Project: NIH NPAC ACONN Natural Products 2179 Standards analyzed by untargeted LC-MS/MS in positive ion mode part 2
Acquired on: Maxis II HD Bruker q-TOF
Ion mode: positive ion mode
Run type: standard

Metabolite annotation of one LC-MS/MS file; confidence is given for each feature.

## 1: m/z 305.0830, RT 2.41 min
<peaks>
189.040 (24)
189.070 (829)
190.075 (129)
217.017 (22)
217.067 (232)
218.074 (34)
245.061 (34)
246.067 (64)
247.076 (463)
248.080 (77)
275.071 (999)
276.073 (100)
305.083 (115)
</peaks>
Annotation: Composition C19H13O4+; not identified further.

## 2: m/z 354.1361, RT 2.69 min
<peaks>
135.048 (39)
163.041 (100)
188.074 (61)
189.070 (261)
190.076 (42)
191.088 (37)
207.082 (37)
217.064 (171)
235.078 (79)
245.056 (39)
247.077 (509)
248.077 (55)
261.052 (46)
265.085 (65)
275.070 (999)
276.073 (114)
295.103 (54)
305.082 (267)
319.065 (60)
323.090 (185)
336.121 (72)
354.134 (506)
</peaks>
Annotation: Composition C20H20NO5+; not identified further. Class: Benzophenanthridine alkaloids.

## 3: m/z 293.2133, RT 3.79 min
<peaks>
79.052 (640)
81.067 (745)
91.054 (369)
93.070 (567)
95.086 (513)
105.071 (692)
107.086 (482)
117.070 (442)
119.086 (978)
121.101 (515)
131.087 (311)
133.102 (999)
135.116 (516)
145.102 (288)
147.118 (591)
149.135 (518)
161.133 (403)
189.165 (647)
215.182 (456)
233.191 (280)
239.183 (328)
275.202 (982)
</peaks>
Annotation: Composition C18H29O3+; not identified further.

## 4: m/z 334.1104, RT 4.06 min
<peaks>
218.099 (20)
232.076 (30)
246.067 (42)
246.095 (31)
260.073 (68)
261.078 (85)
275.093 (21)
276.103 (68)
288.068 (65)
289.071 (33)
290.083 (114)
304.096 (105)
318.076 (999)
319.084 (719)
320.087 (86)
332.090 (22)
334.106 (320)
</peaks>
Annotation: Composition C20H16NO4+; not identified further.
